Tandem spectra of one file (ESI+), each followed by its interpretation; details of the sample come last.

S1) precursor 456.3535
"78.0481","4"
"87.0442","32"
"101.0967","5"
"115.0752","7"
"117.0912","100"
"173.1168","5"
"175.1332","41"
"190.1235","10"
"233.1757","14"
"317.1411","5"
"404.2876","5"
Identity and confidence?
C22H50NO8+; most likely C22H46O8 as [M+NH4]+. No structure assigned. Class: Organooxygen compounds. RT 8.3 min.
Fragment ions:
  233.1757 = C12H25O4+
  190.1235 = C12H16NO+
  175.1332 = C9H19O3+
  173.1168 = C9H17O3+
  117.0912 = C6H13O2+
  115.0752 = C6H11O2+
  101.0967 = C6H13O+
  87.0442 = C4H7O2+
Candidates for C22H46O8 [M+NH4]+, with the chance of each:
  COC(C)COC(C)COC(C)COC(C)COC(C)COC(C)COC(C)CO: 9%
  COCC(C)OCC(C)OCC(C)OCC(C)OCC(C)OCC(C)OCC(C)O: 7%
  none of these: 84%

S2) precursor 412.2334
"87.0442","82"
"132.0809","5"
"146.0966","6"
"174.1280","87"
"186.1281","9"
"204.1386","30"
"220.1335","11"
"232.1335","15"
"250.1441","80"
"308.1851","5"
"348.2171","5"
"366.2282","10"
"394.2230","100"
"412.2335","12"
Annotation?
Composition C21H34NO7+; not identified further. RT 8.6 min.
Fragment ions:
  412.2335 = precursor
  394.2230 = C21H32NO6+
  366.2282 = C20H32NO5+
  348.2171 = C20H30NO4+
  308.1851 = C17H26NO4+
  250.1441 = C14H20NO3+
  232.1335 = C14H18NO2+
  220.1335 = C13H18NO2+
  204.1386 = C13H18NO+
  186.1281 = C13H16N+
  174.1280 = C12H16N+
  146.0966 = C10H12N+
  132.0809 = C9H10N+
  87.0442 = C4H7O2+

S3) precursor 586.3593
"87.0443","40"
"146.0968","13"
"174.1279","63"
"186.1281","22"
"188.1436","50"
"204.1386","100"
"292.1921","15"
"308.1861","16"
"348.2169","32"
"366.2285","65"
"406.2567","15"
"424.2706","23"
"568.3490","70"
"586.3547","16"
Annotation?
Best ion formula, uncertain: C30H52NO10+. RT 9.6 min.
Fragment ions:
  586.3547 = precursor
  568.3490 = C30H50NO9+
  424.2706 = C23H38NO6+
  366.2285 = C20H32NO5+
  348.2169 = C20H30NO4+
  308.1861 = C17H26NO4+
  292.1921 = C17H26NO3+
  204.1386 = C13H18NO+
  188.1436 = C13H18N+
  186.1281 = C13H16N+
  174.1279 = C12H16N+
  146.0968 = C10H12N+
  87.0443 = C4H7O2+

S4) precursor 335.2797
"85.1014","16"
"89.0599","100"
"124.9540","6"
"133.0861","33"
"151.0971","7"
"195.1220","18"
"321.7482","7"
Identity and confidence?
Composition C18H39O5+; not identified further. RT 10.4 min.
Fragment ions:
  195.1220 = C8H19O5+
  151.0971 = C6H15O4+
  85.1014 = C6H13+

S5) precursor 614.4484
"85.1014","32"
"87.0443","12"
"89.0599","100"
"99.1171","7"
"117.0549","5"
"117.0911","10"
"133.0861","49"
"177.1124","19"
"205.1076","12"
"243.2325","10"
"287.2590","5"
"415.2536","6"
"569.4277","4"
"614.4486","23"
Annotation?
C30H64NO11+; most likely C30H60O11 as [M+NH4]+. No structure assigned. Class: Carboxylic acids and derivatives. RT 10.9 min.
Fragment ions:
  614.4486 = precursor
  569.4277 = C29H61O10+
  415.2536 = C18H39O10+
  287.2590 = C17H35O3+
  243.2325 = C15H31O2+
  205.1076 = C9H17O5+
  177.1124 = C8H17O4+
  133.0861 = C6H13O3+
  117.0911 = C6H13O2+
  117.0549 = C5H9O3+
  99.1171 = C7H15+
  89.0599 = C4H9O2+
  87.0443 = C4H7O2+
  85.1014 = C6H13+
Candidates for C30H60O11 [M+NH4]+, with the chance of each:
  CCCCCCCCCCCOCCOCCOCCOCCOCCOCCOCCOCCOCCC(=O)O (in silico): 11%
  CCCCCCCCCCCC(=O)OCCOCCOCCOCCOCCOCCOCCOCCOCCO: 6%
  CCCCCCCCCCCOCCOCCOCCOCCOCCOCCOCCOCCOCC(=O)OC (in silico): 6%
  none of these: 77%

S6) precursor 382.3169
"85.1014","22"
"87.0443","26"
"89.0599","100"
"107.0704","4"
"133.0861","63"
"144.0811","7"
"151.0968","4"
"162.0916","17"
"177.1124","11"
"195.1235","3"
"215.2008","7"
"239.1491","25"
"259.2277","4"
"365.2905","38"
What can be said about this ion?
C19H44NO6+; most likely C19H40O6 as [M+NH4]+. No structure assigned. Class: Organooxygen compounds. RT 10.1 min.
Fragment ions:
  365.2905 = C19H41O6+
  239.1491 = C10H23O6+
  177.1124 = C8H17O4+
  133.0861 = C6H13O3+
  89.0599 = C4H9O2+
  87.0443 = C4H7O2+
  85.1014 = C6H13+
Candidates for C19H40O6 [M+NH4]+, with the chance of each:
  3,6,9,12,15-Pentaoxatetracosan-1-ol, CCCCCCCCCOCCOCCOCCOCCOCCO: 30%
  CC(C)CCCCCCOCCOCCOCCOCCOCCO: 5%
  CCCCCC(C)CCOCCOCCOCCOCCOCCO: 3%
  none of these: 62%

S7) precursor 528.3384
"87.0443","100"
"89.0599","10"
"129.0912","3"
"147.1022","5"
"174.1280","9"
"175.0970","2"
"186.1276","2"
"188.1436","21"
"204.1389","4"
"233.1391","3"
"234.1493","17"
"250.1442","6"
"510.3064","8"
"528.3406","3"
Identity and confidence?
Composition C24H50NO11+; not identified further. RT 9.6 min.
Fragment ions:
  528.3406 = precursor
  250.1442 = C14H20NO3+
  234.1493 = C14H20NO2+
  204.1389 = C13H18NO+
  188.1436 = C13H18N+
  174.1280 = C12H16N+
  147.1022 = C7H15O3+
  89.0599 = C4H9O2+
  87.0443 = C4H7O2+

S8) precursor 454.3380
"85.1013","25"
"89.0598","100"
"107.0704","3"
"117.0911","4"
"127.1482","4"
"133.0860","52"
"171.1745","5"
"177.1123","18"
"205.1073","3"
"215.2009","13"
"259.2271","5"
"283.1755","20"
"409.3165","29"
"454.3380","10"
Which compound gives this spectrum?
C22H48NO8+; most likely C22H44O8 as [M+NH4]+. No structure assigned. Class: Carboxylic acids and derivatives. RT 10.5 min.
Fragment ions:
  454.3380 = precursor
  409.3165 = C21H45O7+
  283.1755 = C12H27O7+
  259.2271 = C15H31O3+
  215.2009 = C13H27O2+
  177.1123 = C8H17O4+
  171.1745 = C11H23O+
  133.0860 = C6H13O3+
  127.1482 = C9H19+
  117.0911 = C6H13O2+
  89.0598 = C4H9O2+
  85.1013 = C6H13+
Candidates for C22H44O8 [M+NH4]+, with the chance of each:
  CCCCCCCCCOCCOCCOCCOCCOCCOCCOC=O (in silico): 14%
  none of these: 86%

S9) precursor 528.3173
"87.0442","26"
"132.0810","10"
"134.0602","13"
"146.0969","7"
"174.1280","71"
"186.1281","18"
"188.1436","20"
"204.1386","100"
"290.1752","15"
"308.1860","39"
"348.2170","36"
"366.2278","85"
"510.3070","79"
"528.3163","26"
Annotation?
Precursor ion composition C27H46NO9+; no structure assigned. RT 9.1 min.
Fragment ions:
  528.3163 = precursor
  510.3070 = C27H44NO8+
  366.2278 = C20H32NO5+
  348.2170 = C20H30NO4+
  308.1860 = C17H26NO4+
  290.1752 = C17H24NO3+
  204.1386 = C13H18NO+
  188.1436 = C13H18N+
  186.1281 = C13H16N+
  174.1280 = C12H16N+
  146.0969 = C10H12N+
  134.0602 = C8H8NO+
  132.0810 = C9H10N+
  87.0442 = C4H7O2+

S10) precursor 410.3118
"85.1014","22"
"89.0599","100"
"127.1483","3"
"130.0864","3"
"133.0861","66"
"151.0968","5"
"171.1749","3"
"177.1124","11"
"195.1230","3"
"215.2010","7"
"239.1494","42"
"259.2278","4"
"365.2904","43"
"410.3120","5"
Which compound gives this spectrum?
C20H44NO7+; most likely C20H40O7 as [M+NH4]+. No structure assigned. RT 10.5 min.
Fragment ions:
  410.3120 = precursor
  365.2904 = C19H41O6+
  239.1494 = C10H23O6+
  215.2010 = C13H27O2+
  177.1124 = C8H17O4+
  151.0968 = C6H15O4+
  133.0861 = C6H13O3+
  89.0599 = C4H9O2+
  85.1014 = C6H13+
Candidates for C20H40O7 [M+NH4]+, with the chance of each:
  CCCCCCCCCOCCOCCOCCOCCOCCOC=O (in silico): 14%
  none of these: 86%

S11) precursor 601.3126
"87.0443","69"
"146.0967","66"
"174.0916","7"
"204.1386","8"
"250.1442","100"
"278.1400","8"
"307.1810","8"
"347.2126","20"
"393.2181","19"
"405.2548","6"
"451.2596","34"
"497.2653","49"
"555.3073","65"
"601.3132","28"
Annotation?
C32H45N2O9+; most likely C32H44N2O9 as [M+H]+. No structure assigned. RT 10.2 min.
Fragment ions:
  601.3132 = precursor
  555.3073 = C31H43N2O7+
  497.2653 = C28H37N2O6+
  451.2596 = C27H35N2O4+
  405.2548 = C26H33N2O2+
  393.2181 = C24H29N2O3+
  347.2126 = C23H27N2O+
  307.1810 = C20H23N2O+
  278.1400 = C15H20NO4+
  250.1442 = C14H20NO3+
  204.1386 = C13H18NO+
  174.0916 = C11H12NO+
  146.0967 = C10H12N+
  87.0443 = C4H7O2+

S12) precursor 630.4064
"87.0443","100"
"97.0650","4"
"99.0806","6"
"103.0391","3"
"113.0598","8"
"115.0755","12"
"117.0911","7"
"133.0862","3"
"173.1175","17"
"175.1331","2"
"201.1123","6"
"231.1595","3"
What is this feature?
C29H60NO13+; most likely C29H56O13 as [M+NH4]+. No structure assigned. RT 9.5 min.
Fragment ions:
  201.1123 = C10H17O4+
  173.1175 = C9H17O3+
  117.0911 = C6H13O2+
  115.0755 = C6H11O2+
  113.0598 = C6H9O2+
  99.0806 = C6H11O+
  97.0650 = C6H9O+
  87.0443 = C4H7O2+

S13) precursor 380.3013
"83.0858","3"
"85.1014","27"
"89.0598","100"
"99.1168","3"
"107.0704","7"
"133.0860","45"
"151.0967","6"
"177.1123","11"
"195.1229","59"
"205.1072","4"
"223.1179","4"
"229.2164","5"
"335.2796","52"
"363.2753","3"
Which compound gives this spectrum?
C19H42NO6+; most likely C19H38O6 as [M+NH4]+. No structure assigned. RT 10.8 min.
Fragment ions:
  335.2796 = C18H39O5+
  229.2164 = C14H29O2+
  195.1229 = C8H19O5+
  177.1123 = C8H17O4+
  151.0967 = C6H15O4+
  133.0860 = C6H13O3+
  107.0704 = C4H11O3+
  89.0598 = C4H9O2+
  85.1014 = C6H13+
Candidates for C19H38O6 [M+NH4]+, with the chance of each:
  CCCCCCCCCCOCCOCCOCCOCCOC=O (in silico): 18%
  none of these: 82%

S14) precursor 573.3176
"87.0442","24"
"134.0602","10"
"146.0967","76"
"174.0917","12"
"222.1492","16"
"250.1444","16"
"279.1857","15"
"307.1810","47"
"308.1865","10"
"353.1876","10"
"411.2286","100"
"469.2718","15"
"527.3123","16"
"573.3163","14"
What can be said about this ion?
C31H45N2O8+; most likely C31H44N2O8 as [M+H]+. No structure assigned. Class: Benzene and substituted derivatives. RT 9.8 min.
Fragment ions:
  573.3163 = precursor
  527.3123 = C30H43N2O6+
  469.2718 = C27H37N2O5+
  411.2286 = C24H31N2O4+
  353.1876 = C21H25N2O3+
  307.1810 = C20H23N2O+
  279.1857 = C19H23N2+
  250.1444 = C14H20NO3+
  222.1492 = C13H20NO2+
  174.0917 = C11H12NO+
  146.0967 = C10H12N+
  134.0602 = C8H8NO+
  87.0442 = C4H7O2+

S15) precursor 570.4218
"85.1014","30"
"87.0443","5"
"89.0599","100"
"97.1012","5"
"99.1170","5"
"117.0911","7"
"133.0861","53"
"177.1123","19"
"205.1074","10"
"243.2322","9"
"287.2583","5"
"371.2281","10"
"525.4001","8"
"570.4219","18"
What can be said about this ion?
C28H60NO10+; most likely C28H56O10 as [M+NH4]+. No structure assigned. Class: Carboxylic acids and derivatives. RT 10.9 min.
Fragment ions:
  570.4219 = precursor
  525.4001 = C27H57O9+
  371.2281 = C16H35O9+
  287.2583 = C17H35O3+
  243.2322 = C15H31O2+
  205.1074 = C9H17O5+
  177.1123 = C8H17O4+
  133.0861 = C6H13O3+
  117.0911 = C6H13O2+
  99.1170 = C7H15+
  97.1012 = C7H13+
  89.0599 = C4H9O2+
  87.0443 = C4H7O2+
  85.1014 = C6H13+

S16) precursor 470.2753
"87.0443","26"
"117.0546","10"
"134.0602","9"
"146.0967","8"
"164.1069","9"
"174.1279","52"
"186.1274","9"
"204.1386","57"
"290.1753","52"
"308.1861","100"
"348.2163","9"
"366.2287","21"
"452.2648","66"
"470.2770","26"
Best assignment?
Composition C24H40NO8+; not identified further. RT 8.1 min.
Fragment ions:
  470.2770 = precursor
  452.2648 = C24H38NO7+
  366.2287 = C20H32NO5+
  348.2163 = C20H30NO4+
  308.1861 = C17H26NO4+
  290.1753 = C17H24NO3+
  204.1386 = C13H18NO+
  186.1274 = C13H16N+
  174.1279 = C12H16N+
  164.1069 = C10H14NO+
  146.0967 = C10H12N+
  134.0602 = C8H8NO+
  117.0546 = C5H9O3+
  87.0443 = C4H7O2+

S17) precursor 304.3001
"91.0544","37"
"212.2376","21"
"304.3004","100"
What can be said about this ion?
Composition C21H38N+; not identified further. Class: Benzene and substituted derivatives. RT 10.1 min.
Fragment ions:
  304.3004 = precursor
  212.2376 = C14H30N+
  91.0544 = C7H7+

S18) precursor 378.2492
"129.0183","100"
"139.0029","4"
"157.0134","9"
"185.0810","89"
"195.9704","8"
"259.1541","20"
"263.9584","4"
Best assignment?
Tributyl citrate, C18H32O7, [M+NH4]+, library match (level 2). SMILES CCCCOC(=O)CC(O)(CC(=O)OCCCC)C(=O)OCCCC. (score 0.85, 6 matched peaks). RT 10.6 min.
Fragment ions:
  259.1541 = C13H23O5+
  185.0810 = C9H13O4+
  157.0134 = C6H5O5+
  129.0183 = C5H5O4+

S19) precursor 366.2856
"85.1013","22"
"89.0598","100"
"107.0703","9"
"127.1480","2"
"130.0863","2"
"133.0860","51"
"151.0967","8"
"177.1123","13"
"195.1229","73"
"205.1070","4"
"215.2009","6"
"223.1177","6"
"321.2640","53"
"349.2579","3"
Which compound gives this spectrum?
C18H40NO6+; most likely C18H36O6 as [M+NH4]+. No structure assigned. Class: Carboxylic acids and derivatives. RT 10.6 min.
Fragment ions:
  321.2640 = C17H37O5+
  223.1177 = C9H19O6+
  215.2009 = C13H27O2+
  195.1229 = C8H19O5+
  177.1123 = C8H17O4+
  151.0967 = C6H15O4+
  133.0860 = C6H13O3+
  107.0703 = C4H11O3+
  89.0598 = C4H9O2+
  85.1013 = C6H13+

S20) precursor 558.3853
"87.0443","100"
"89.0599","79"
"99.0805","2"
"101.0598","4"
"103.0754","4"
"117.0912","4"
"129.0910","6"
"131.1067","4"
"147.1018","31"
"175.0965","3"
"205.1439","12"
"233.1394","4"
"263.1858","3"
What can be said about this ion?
C26H56NO11+; most likely C26H52O11 as [M+NH4]+. No structure assigned. Class: Organooxygen compounds. RT 8.6 min.
Fragment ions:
  205.1439 = C10H21O4+
  147.1018 = C7H15O3+
  131.1067 = C7H15O2+
  129.0910 = C7H13O2+
  117.0912 = C6H13O2+
  89.0599 = C4H9O2+
  87.0443 = C4H7O2+

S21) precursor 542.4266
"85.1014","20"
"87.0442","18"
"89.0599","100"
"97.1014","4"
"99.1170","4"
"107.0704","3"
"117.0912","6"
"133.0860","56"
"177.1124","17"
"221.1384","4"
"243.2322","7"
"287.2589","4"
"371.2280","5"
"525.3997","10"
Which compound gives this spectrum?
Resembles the [M+NH4]+ spectrum of Polidocanol (CCCCCCCCCCCCOCCOCCOCCOCCOCCOCCOCCOCCOCCO, m/z 600.4681); the precursor differs by -C3H6O. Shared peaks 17, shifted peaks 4. Likely C27H56O9, observed as [M+NH4]+. The scaffold is a hypothesis. RT 10.6 min.
Fragment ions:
  525.3997 = C27H57O9+
  371.2280 = C16H35O9+
  243.2322 = C15H31O2+
  221.1384 = C10H21O5+
  177.1124 = C8H17O4+
  133.0860 = C6H13O3+
  117.0912 = C6H13O2+
  107.0704 = C4H11O3+
  99.1170 = C7H15+
  97.1014 = C7H13+
  89.0599 = C4H9O2+
  87.0442 = C4H7O2+
  85.1014 = C6H13+

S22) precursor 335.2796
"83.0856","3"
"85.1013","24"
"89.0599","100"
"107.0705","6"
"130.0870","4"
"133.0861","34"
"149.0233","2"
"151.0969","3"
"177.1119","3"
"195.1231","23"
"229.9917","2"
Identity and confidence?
Composition C18H39O5+; not identified further. Class: Organooxygen compounds. RT 10.8 min.
Fragment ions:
  195.1231 = C8H19O5+
  107.0705 = C4H11O3+
  85.1013 = C6H13+

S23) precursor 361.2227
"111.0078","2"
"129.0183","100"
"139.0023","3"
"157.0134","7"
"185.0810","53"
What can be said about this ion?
Putatively Tributyl citrate (C18H32O7, [M+H]+): CCCCOC(=O)CC(O)(CC(=O)OCCCC)C(=O)OCCCC. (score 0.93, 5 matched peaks). RT 10.6 min.
Fragment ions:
  185.0810 = C9H13O4+
  157.0134 = C6H5O5+
  129.0183 = C5H5O4+
  111.0078 = C5H3O3+

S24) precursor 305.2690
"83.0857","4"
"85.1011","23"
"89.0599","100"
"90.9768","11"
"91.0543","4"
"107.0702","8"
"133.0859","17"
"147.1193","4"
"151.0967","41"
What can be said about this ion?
Composition C17H37O4+; not identified further. Class: Organooxygen compounds. RT 10.7 min.
Fragment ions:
  151.0967 = C6H15O4+
  107.0702 = C4H11O3+
  85.1011 = C6H13+

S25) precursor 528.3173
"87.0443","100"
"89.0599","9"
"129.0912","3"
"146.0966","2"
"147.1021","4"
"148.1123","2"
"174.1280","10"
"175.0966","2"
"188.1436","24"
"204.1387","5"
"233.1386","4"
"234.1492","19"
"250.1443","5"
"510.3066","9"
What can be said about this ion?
Best ion formula, uncertain: C27H46NO9+. RT 9.6 min.
Fragment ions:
  510.3066 = C27H44NO8+
  250.1443 = C14H20NO3+
  234.1492 = C14H20NO2+
  233.1386 = C11H21O5+
  204.1387 = C13H18NO+
  188.1436 = C13H18N+
  174.1280 = C12H16N+
  89.0599 = C4H9O2+
  87.0443 = C4H7O2+

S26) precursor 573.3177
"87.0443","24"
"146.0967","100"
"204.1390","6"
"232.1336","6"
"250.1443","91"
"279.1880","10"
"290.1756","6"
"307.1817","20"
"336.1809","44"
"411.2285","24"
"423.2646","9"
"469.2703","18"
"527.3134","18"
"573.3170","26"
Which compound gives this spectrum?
C31H45N2O8+; most likely C31H44N2O8 as [M+H]+. No structure assigned. Class: Benzene and substituted derivatives. RT 10.2 min.
Fragment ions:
  573.3170 = precursor
  527.3134 = C30H43N2O6+
  469.2703 = C27H37N2O5+
  423.2646 = C26H35N2O3+
  411.2285 = C24H31N2O4+
  336.1809 = C18H26NO5+
  307.1817 = C20H23N2O+
  290.1756 = C17H24NO3+
  250.1443 = C14H20NO3+
  232.1336 = C14H18NO2+
  204.1390 = C13H18NO+
  146.0967 = C10H12N+
  87.0443 = C4H7O2+

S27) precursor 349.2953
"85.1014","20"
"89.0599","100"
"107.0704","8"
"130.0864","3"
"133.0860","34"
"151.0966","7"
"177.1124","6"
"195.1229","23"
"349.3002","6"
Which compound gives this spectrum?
Composition C19H41O5+; not identified further. Class: Organooxygen compounds. RT 10.7 min.
Fragment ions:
  195.1229 = C8H19O5+
  151.0966 = C6H15O4+
  107.0704 = C4H11O3+
  85.1014 = C6H13+

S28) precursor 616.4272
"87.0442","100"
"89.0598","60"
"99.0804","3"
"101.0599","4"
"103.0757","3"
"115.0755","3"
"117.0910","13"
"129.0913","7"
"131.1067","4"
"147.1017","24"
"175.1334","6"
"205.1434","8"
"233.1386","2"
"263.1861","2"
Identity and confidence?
C29H62NO12+; most likely C29H58O12 as [M+NH4]+. No structure assigned. Class: Organooxygen compounds. RT 9.2 min.
Fragment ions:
  205.1434 = C10H21O4+
  175.1334 = C9H19O3+
  147.1017 = C7H15O3+
  131.1067 = C7H15O2+
  129.0913 = C7H13O2+
  117.0910 = C6H13O2+
  89.0598 = C4H9O2+
  87.0442 = C4H7O2+

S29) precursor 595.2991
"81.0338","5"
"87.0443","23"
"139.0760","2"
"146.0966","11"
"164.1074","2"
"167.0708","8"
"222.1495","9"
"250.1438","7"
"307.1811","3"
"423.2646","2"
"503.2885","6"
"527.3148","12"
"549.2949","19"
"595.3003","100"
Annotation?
C31H44N2NaO8+; most likely C31H44N2O8 as [M+Na]+. No structure assigned. Class: Benzene and substituted derivatives. Another ion of the same compound would help confirm this. RT 9.8 min.
Fragment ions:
  595.3003 = precursor
  549.2949 = C30H42N2NaO6+
  527.3148 = C30H43N2O6+
  307.1811 = C20H23N2O+
  250.1438 = C14H20NO3+
  222.1495 = C13H20NO2+
  167.0708 = C9H11O3+
  164.1074 = C10H14NO+
  146.0966 = C10H12N+
  139.0760 = C8H11O2+
  87.0443 = C4H7O2+
  81.0338 = C5H5O+

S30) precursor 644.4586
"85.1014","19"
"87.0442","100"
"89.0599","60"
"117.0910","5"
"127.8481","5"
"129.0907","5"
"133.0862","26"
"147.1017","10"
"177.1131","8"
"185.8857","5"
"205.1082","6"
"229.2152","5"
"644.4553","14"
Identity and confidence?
C31H66NO12+; most likely C31H62O12 as [M+NH4]+. No structure assigned. Class: Carboxylic acids and derivatives. RT 10.7 min.
Fragment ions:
  644.4553 = precursor
  229.2152 = C14H29O2+
  205.1082 = C9H17O5+
  177.1131 = C8H17O4+
  147.1017 = C7H15O3+
  133.0862 = C6H13O3+
  129.0907 = C7H13O2+
  117.0910 = C6H13O2+
  89.0599 = C4H9O2+
  87.0442 = C4H7O2+
  85.1014 = C6H13+
Candidates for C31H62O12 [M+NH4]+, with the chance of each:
  CCCCCCCCCCOCCOCCOCCOCCOCCOCCOCCOCCOCCOCCC(=O)O: 25%
  CCCCCCCCCCOCCOCCOCCOCCOCCOCCOCCOCCOCCOCCOC=O (in silico): 4%
  none of these: 71%

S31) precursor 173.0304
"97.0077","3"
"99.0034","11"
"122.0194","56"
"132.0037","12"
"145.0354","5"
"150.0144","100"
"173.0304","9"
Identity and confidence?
Unknown. RT 8.8 min.

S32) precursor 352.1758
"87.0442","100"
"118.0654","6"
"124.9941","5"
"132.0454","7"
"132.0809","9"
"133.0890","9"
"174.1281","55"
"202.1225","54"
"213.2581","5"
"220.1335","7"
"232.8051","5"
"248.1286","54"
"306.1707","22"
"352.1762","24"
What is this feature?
Best ion formula, uncertain: C18H26NO6+. RT 8.7 min.
Fragment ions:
  352.1762 = precursor
  306.1707 = C17H24NO4+
  248.1286 = C14H18NO3+
  220.1335 = C13H18NO2+
  202.1225 = C13H16NO+
  174.1281 = C12H16N+
  132.0809 = C9H10N+
  132.0454 = C8H6NO+
  118.0654 = C8H8N+
  87.0442 = C4H7O2+

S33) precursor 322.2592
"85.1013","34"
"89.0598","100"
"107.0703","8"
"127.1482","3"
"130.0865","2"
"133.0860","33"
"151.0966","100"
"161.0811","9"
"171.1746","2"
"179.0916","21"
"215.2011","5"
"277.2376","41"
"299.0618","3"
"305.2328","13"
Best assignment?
C16H36NO5+; most likely C16H32O5 as [M+NH4]+. No structure assigned. RT 10.6 min.
Fragment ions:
  305.2328 = C16H33O5+
  277.2376 = C15H33O4+
  215.2011 = C13H27O2+
  179.0916 = C7H15O5+
  161.0811 = C7H13O4+
  151.0966 = C6H15O4+
  133.0860 = C6H13O3+
  107.0703 = C4H11O3+
  89.0598 = C4H9O2+
  85.1013 = C6H13+
Candidates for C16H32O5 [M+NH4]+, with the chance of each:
  CCCCCCCCCOCCOCCOCCOC=O (in silico): 16%
  none of these: 84%

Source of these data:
Instrument: Q Exactive
Run type: blank
Method: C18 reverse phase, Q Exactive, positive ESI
Data set: Lab ETNP 2017 and 2018
Tags: DOM, marine metabolomes
